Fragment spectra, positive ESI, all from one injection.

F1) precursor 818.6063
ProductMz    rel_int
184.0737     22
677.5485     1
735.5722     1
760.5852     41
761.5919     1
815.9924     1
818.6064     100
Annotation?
Level 3: PC O-40:7 | C48H84NO7P | [M+H]+. Eluted at 6.5 min.
Peak formulas, by exact mass: 818.6064 C48H85NO7P+ (precursor); 184.0737 C5H15NO4P+

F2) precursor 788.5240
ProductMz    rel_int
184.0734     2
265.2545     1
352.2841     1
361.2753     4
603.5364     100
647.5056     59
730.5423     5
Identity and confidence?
Level 3: PE 40:8 | C45H74NO8P | [M+H]+. Eluted at 5.9 min.
Peak formulas, by exact mass: 647.5056 C43H67O4+; 603.5364 C39H71O4+

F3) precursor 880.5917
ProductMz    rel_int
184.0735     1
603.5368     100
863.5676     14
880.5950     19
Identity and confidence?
Composition C45H87NO13P+; not identified further. Class: Glycerophospholipids. (p = 1.00). Eluted at 5.9 min.
Peak formulas, by exact mass: 880.5950 C45H87NO13P+ (precursor); 863.5676 C45H84O13P+

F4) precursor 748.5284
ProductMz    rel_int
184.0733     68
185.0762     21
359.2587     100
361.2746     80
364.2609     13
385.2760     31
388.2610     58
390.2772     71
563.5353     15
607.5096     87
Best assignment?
Composition C43H75NO7P+; not identified further. Class: Glycerophospholipids. (p = 1.00). Eluted at 6.4 min.
Peak formulas, by exact mass: 607.5096 C41H67O3+; 364.2609 C18H39NO4P+; 361.2746 C23H37O3+; 359.2587 C23H35O3+; 184.0733 C5H15NO4P+

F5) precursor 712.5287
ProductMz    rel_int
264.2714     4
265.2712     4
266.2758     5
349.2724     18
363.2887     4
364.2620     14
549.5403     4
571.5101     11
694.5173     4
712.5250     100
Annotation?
C40H75NO7P+; most likely C40H74NO7P as [M+H]+. No structure assigned. Class: Glycerophospholipids. (p = 0.93). Eluted at 6.8 min.
Peak formulas, by exact mass: 712.5250 C40H75NO7P+ (precursor); 694.5173 C40H73NO6P+; 571.5101 C38H67O3+; 363.2887 C23H39O3+; 349.2724 C22H37O3+

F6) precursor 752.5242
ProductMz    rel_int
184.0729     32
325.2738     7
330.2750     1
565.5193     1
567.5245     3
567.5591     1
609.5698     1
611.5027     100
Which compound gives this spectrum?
Composition C42H75NO8P+; not identified further. Class: Glycerophospholipids. (p = 1.00). Eluted at 6.1 min.
Peak formulas, by exact mass: 611.5027 C40H67O4+; 325.2738 C20H37O3+; 184.0729 C5H15NO4P+

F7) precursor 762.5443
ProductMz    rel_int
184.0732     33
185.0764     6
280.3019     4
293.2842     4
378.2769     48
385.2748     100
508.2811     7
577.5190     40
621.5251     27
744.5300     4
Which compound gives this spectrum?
Composition C44H77NO7P+; not identified further. Class: Glycerophospholipids. (p = 1.00). Eluted at 6.8 min.
Peak formulas, by exact mass: 744.5300 C44H75NO6P+; 621.5251 C42H69O3+; 577.5190 C37H69O4+; 508.2811 C27H43NO6P+; 385.2748 C25H37O3+; 184.0732 C5H15NO4P+

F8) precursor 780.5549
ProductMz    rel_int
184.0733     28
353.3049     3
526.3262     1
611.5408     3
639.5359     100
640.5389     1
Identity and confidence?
Composition C44H79NO8P+; not identified further. Class: Glycerophospholipids. (p = 1.00). Eluted at 6.7 min.
Peak formulas, by exact mass: 639.5359 C42H71O4+; 184.0733 C5H15NO4P+

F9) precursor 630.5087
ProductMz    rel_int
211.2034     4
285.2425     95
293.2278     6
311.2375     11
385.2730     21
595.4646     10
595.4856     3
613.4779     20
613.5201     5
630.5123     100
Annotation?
Tentative composition C39H68NO5+. Eluted at 6.8 min.
Peak formulas, by exact mass: 630.5123 C39H68NO5+ (precursor); 385.2730 C25H37O3+; 311.2375 C22H31O+; 293.2278 C22H29+; 285.2425 C17H33O3+

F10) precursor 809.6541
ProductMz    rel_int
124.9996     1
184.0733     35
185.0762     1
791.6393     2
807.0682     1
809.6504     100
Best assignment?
C47H90N2O6P+; most likely C47H89N2O6P as [M+H]+. No structure assigned. Class: Sphingolipids. (p = 0.99). Eluted at 6.9 min.
Peak formulas, by exact mass: 809.6504 C47H90N2O6P+ (precursor); 791.6393 C47H88N2O5P+; 184.0733 C5H15NO4P+

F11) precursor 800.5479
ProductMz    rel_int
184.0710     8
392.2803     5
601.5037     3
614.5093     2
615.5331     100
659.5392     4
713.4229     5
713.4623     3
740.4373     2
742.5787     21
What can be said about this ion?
PS 37:3, C43H78NO10P, [M+H]+; phosphatidylserine by its class-specific fragments. Eluted at 6.0 min.
Peak formulas, by exact mass: 615.5331 C40H71O4+; 392.2803 C23H38NO4+

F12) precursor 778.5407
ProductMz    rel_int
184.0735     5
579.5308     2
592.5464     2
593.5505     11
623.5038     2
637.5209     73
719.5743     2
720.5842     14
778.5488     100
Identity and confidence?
Level 4: C44H77NO8P+. Eluted at 6.4 min.
Peak formulas, by exact mass: 637.5209 C42H69O4+; 593.5505 C38H73O4+; 184.0735 C5H15NO4P+

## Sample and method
Study design: Macrophages from wild type and RAGE knockout mice were left untreated or exposed to BSA control, palmitate plus oleate, or conditioned media from adipocytes treated with BSA or palmitate plus oleate. The study examines how fatty acids and genotype affect macrophage lipid levels, with 4 replicates per group.
Method: QTOF positive mode
Run type: pooled QC
Project: Metabolomics Workbench ST000684 - GNPS - Effect of fatty acids on macrophage (wild type versus knockout) lipid levels
